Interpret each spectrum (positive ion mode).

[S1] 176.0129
VS (50-100%):
125.0021
S (20-50%):
97.0076; 106.9917
M (5-20%):
78.9972; 158.0024 [C4H4N3O2S+ loss of H2O]; 176.0128 [C4H6N3O3S+ precursor]
W (0-5%):
55.9350; 84.9600; 120.0232; 128.9504; 130.0080; 135.9451; 146.9607; 148.0180; 152.9969; 153.9552
ID: Level 4: C4H5N3O3S | [M+H]+. It comes off at 0.7 min.

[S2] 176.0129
VS (50-100%):
125.0022
S (20-50%):
97.0076; 106.9918
M (5-20%):
78.9973; 158.0025 [C4H4N3O2S+ loss of H2O]; 176.0128 [C4H6N3O3S+ precursor]
W (0-5%):
55.9350; 60.9871; 84.9598; 128.9501; 130.0078; 135.9454; 146.9609; 148.0180; 152.9971; 153.9554
ID: Formula C4H5N3O3S ([M+H]+), rings plus double bonds: 4. No structure assigned. It comes off at 0.7 min.

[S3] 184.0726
VS (50-100%):
184.0727 [C5H15NO4P+ precursor]
S (20-50%):
86.0966 [C5H12N+ loss of H3PO4]; 124.9994 [C2H6O4P+ loss of C3H9N]
M (5-20%):
60.0813 [C3H10N+]
W (0-5%):
71.0733; 84.9598; 98.9840 [H4O4P+ loss of C5H11N]; 104.1068; 119.9874; 124.9373; 137.9977; 142.9474
ID: Composition C5H15NO4P+; not identified further. May be an in-source fragment. It comes off at 0.3 min.

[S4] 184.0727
VS (50-100%):
184.0727 [C5H15NO4P+ precursor]
S (20-50%):
86.0966 [C5H12N+ loss of H3PO4]; 124.9994 [C2H6O4P+ loss of C3H9N]
M (5-20%):
60.0813 [C3H10N+]
W (0-5%):
71.0733; 80.9482; 84.9598; 98.9839 [H4O4P+ loss of C5H11N]; 102.9701; 104.1065; 113.9636; 119.9873; 124.9373; 137.9977; 142.9477; 143.9964; 174.9844
ID: Composition C5H15NO4P+; not identified further. May be an in-source fragment. It comes off at 0.3 min.

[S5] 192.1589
VS (50-100%):
174.1483 [C9H20NO2+ loss of H2O]; 192.1588 [C9H22NO3+ precursor]
S (20-50%):
98.0964 [C6H12N+ loss of C3H10O3]; 128.0188
M (5-20%):
59.0497 [C3H7O+]; 100.0243; 116.1067 [C6H14NO+ loss of C3H8O2]; 146.0294; 156.1378 [C9H18NO+ loss of 2 H2O]
W (0-5%):
55.0546; 56.0500; 58.0656; 68.9826; 69.0701; 70.0655; 79.0540; 81.0699; 82.0138; 84.9600; 86.0601; 86.9927; 96.0807; 105.0030; 110.0083; 112.1118; 114.0907; 118.0344; 128.9507; 129.0206; 132.9022; 134.1168; 138.1273; 151.0342; 151.9373; 173.9996
ID: Best structure, with high confidence: Triisopropanolamine, CC(O)CN(CC(C)O)CC(C)O (C9H21NO3, [M+H]+). Likely class: Organonitrogen compounds. It comes off at 0.5 min.
Possible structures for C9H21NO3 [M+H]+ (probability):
- Triisopropanolamine, CC(O)CN(CC(C)O)CC(C)O: 0.90
- none of these: 0.10

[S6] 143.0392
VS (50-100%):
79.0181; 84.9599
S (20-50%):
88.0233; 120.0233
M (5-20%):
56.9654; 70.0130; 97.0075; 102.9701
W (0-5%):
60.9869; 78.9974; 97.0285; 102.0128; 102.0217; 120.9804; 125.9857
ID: No annotation. It comes off at 0.7 min.

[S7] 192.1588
VS (50-100%):
174.1483 [C9H20NO2+ loss of H2O]; 192.1589 [C9H22NO3+ precursor]
S (20-50%):
98.0964 [C6H12N+ loss of C3H10O3]
M (5-20%):
59.0497 [C3H7O+]; 116.1066 [C6H14NO+ loss of C3H8O2]; 156.1379 [C9H18NO+ loss of 2 H2O]
W (0-5%):
55.0547; 56.0499; 58.0656; 69.0703; 70.0656; 81.0701 [C6H9+]; 96.0807 [C6H10N+ loss of C3H12O3]; 112.1118; 114.0908 [C6H12NO+ loss of C3H10O2]; 134.1171; 138.1271 [C9H16N+ loss of 3 H2O]
ID: Putatively Triisopropanolamine (C9H21NO3, [M+H]+): CC(O)CN(CC(C)O)CC(C)O. It comes off at 0.3 min.

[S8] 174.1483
VS (50-100%):
174.1483 [C9H20NO2+ precursor]
M (5-20%):
98.0964 [C6H12N+ loss of C3H8O2]; 116.1065 [C6H14NO+ loss of C3H6O]; 156.1378 [C9H18NO+ loss of H2O]
W (0-5%):
55.0547 [C4H7+]; 56.0500; 58.0657 [C3H8N+]; 59.0497 [C3H7O+]; 69.0702 [C5H9+]; 70.0655 [C4H8N+]; 74.9311; 80.9481; 81.0700 [C6H9+ loss of C3H11NO2]; 86.0601 [C4H8NO+ loss of C5H12O]; 92.9003; 96.0806 [C6H10N+ loss of C3H10O2]; 113.9633; 114.0910 [C6H12NO+ loss of C3H8O]; 118.0652; 132.0803; 132.8890; 133.9267; 138.1276 [C9H16N+ loss of 2 H2O]; 150.8995; 151.9371
ID: Composition C9H20NO2+; not identified further. It comes off at 0.3 min.
Possible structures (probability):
- Triisopropanolamine, CC(O)CN(CC(C)O)CC(C)O as [M+H-H2O]+: 0.30
- 1-(2,6-dimethylmorpholin-4-yl)propan-2-ol, CC(O)CN1CC(C)OC(C)C1 as [M+H]+: 0.14
- none of these: 0.56

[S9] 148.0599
VS (50-100%):
84.0446 [C4H6NO+ loss of CH2O2 + H2O]
S (20-50%):
102.0548 [C4H8NO2+ loss of CH2O2]; 130.0495 [C5H8NO3+ loss of H2O]
M (5-20%):
148.0598 [C5H10NO4+ precursor]
W (0-5%):
56.0501 [C3H6N+ loss of C2H4O4]; 74.0062; 85.0286 [C4H5O2+ loss of CH5NO2]; 97.0076; 120.0110
ID: glutamic acid, C5H9NO4, [M+H]+, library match (level 2). SMILES NC(CCC(=O)O)C(=O)O. It comes off at 0.3 min.

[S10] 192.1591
VS (50-100%):
174.1483 [C9H20NO2+ loss of H2O]; 192.1588 [C9H22NO3+ precursor]
S (20-50%):
98.0964 [C6H12N+ loss of C3H10O3]
M (5-20%):
59.0497 [C3H7O+]; 116.1066 [C6H14NO+ loss of C3H8O2]; 156.1378 [C9H18NO+ loss of 2 H2O]
W (0-5%):
55.0548; 56.0500; 58.0657; 69.0704; 70.0655; 79.0544; 81.0701 [C6H9+]; 86.0601; 96.0807 [C6H10N+ loss of C3H12O3]; 114.0909 [C6H12NO+ loss of C3H10O2]; 128.0186; 134.1168; 138.1273 [C9H16N+ loss of 3 H2O]
ID: Level 2: Triisopropanolamine | C9H21NO3 | [M+H]+ | CC(O)CN(CC(C)O)CC(C)O. It comes off at 0.4 min.

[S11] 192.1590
VS (50-100%):
174.1483 [C9H20NO2+ loss of H2O]; 192.1588 [C9H22NO3+ precursor]
S (20-50%):
98.0963 [C6H12N+ loss of C3H10O3]
M (5-20%):
59.0497 [C3H7O+]; 116.1065 [C6H14NO+ loss of C3H8O2]; 128.0188; 156.1378 [C9H18NO+ loss of 2 H2O]
W (0-5%):
55.0548; 56.0501; 58.0656; 69.0703; 70.0655; 74.0603; 81.0701 [C6H9+]; 82.0140; 86.0602; 88.0756; 96.0807 [C6H10N+ loss of C3H12O3]; 100.0242; 110.0082; 112.1118; 114.0909 [C6H12NO+ loss of C3H10O2]; 134.1172; 138.1273 [C9H16N+ loss of 3 H2O]; 146.0295; 175.1517
ID: [M+H]+, C9H21NO3, CC(O)CN(CC(C)O)CC(C)O, Triisopropanolamine [level 2]. It comes off at 0.4 min.

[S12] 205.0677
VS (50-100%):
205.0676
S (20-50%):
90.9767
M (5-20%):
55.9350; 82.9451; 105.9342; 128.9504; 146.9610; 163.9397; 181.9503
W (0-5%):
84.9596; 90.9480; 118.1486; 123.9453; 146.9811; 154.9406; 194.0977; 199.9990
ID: Unassigned. It comes off at 0.4 min.

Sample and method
Sample origin: Homo sapiens
Preparation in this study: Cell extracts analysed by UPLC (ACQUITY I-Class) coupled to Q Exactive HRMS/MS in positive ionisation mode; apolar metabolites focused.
Run details: treatment: sunitinib; method: positive mode LC-MS, Q Exactive; material: cancer cell extract
Dataset: Identification of a high-order synergistic combination of repurposed drugs to treat sunitinib-resistant renal cell carcinoma
Tags: cancer cells
